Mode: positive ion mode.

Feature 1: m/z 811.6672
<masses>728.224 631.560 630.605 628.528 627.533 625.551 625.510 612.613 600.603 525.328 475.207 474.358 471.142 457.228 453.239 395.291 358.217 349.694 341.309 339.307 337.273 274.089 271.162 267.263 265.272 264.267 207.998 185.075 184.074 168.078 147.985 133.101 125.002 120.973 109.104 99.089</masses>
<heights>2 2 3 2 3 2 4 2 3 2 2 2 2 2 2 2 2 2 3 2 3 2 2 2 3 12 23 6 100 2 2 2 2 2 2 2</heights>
<ann>"" "" "" "" "" "" "" "" "" "" "" "" "" "" "" "" "" "" "" "" "" "" "" "" "" "C18H34N+" "" "" "" "" "" "" "" "" "" ""</ann>
ID: Lipid: SM 42:3;O2 (C47H91N2O6P, [M+H]+). Retention 435 s.

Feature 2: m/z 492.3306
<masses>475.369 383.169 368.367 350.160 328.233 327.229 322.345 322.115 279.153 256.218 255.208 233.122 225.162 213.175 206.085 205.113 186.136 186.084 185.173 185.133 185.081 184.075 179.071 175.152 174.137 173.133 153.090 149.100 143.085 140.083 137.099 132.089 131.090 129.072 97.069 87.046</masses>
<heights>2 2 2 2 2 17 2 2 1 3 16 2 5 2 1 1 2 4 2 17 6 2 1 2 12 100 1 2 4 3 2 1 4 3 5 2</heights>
<ann>"" "" "" "" "" "C22H31O2+" "" "" "" "" "C19H27+" "" "C17H21+" "" "" "" "" "" "" "C14H17+" "C9H13O4+" "" "" "" "" "C13H17+" "" "" "" "" "" "" "" "" "" ""</ann>
ID: Ion formula C28H46NO6+; adduct and structure open. Estimated probability 0.96. Retention 495 s.

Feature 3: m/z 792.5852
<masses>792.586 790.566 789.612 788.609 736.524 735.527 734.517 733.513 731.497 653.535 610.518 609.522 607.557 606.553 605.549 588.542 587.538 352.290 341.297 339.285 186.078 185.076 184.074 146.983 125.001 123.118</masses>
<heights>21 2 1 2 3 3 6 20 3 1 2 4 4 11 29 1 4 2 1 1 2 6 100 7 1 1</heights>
<ann>"precursor" "" "" "" "" "" "" "C41H75NaO7P+ loss of C3H9N" "" "" "" "" "" "" "" "" "" "" "" "" "" "" "" "C4H4O4P+" "" ""</ann>
ID: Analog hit: PC 36:1 | [M+Na]+ | delta -18.0106 | -H2O. That gives C44H84NNaO7P+. The link is tentative. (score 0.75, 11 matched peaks). Retention 558 s.

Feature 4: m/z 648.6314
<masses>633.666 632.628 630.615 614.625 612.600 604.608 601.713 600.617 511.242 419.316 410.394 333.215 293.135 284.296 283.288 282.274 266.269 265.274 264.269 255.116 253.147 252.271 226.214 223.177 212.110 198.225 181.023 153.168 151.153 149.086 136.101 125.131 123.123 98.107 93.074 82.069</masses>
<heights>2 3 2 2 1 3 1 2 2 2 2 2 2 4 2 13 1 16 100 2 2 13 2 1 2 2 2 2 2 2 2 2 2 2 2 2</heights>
<ann>"" "" "" "" "" "" "" "" "" "" "" "" "" "" "" "" "" "" "C18H34N+" "" "" "" "" "" "" "" "" "" "" "" "" "" "" "" "" ""</ann>
ID: Likely formula C42H81NO3 ([M+H]+, ion C42H82NO3+). Class: Sphingolipids. Estimated probability 0.96. Retention 763 s.

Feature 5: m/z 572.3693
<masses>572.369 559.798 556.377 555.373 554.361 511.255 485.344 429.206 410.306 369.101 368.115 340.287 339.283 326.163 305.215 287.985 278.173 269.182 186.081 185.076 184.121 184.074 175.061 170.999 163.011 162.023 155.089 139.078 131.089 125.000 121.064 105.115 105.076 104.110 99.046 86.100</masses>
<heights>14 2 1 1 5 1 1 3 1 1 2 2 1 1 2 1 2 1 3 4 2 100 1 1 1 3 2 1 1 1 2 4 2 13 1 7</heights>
<ann>"precursor" "" "" "" "C30H53NO6P+ loss of H2O" "" "" "" "" "" "" "" "" "" "" "" "" "" "" "" "" "C5H15NO4P+" "" "" "" "" "" "" "" "" "" "" "" "" "" ""</ann>
ID: [M+H]+ of LPC 22:4, C30H54NO7P. Estimated probability 0.95. Retention 418 s.

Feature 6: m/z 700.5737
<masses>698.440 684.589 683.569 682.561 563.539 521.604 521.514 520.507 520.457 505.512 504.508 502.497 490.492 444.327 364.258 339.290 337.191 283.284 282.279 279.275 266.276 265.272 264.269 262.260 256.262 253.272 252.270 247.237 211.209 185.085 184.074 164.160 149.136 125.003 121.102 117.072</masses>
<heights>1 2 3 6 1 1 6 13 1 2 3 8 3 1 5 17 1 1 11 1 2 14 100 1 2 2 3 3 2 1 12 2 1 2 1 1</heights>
<ann>"" "" "" "C40H76NO7+ loss of H2O" "" "" "" "C34H66NO2+" "" "" "" "C34H64NO+" "" "" "" "C21H39O3+" "" "" "C18H36NO+" "" "" "" "C18H34N+" "" "" "" "" "" "" "" "C12H10NO+" "" "" "" "" ""</ann>
ID: Likely formula C40H77NO8 ([M+H]+, ion C40H78NO8+). Class: Sphingolipids. Estimated probability 0.98. Retention 659 s.

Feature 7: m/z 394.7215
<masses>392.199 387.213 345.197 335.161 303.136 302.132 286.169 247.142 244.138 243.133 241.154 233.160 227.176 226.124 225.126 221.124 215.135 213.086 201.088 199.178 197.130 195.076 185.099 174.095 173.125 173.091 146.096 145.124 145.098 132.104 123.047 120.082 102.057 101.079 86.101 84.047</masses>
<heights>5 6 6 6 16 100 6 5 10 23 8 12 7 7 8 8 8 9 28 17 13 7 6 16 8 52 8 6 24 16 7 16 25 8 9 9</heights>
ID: No confident match or formula. Retention 243 s.

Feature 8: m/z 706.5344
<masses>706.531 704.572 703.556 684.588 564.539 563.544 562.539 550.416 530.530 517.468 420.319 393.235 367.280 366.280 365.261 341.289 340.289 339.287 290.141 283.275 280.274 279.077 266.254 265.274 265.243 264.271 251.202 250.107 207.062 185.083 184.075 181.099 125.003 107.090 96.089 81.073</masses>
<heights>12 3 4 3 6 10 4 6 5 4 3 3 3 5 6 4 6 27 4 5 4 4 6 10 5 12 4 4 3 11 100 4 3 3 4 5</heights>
<ann>"precursor" "" "" "" "" "" "" "" "C36H68NO+" "" "" "" "" "C25H36NO+" "" "" "" "C21H39O3+" "" "" "" "" "" "" "" "" "" "C13H16NO4+" "" "" "C12H10NO+" "" "" "" "" ""</ann>
ID: Ion formula C38H77NO8P+; adduct and structure open. Class: Glycerophospholipids. Estimated probability 0.98. Retention 661 s.

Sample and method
Organism or sample type: Homo sapiens
Acquired on: maXis
Clinical group: cystic fibrosis
Method: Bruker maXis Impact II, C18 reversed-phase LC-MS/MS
Material: sputum
Extract: ethyl acetate and methanol
Study: Longitudinal CF Sputum Samples
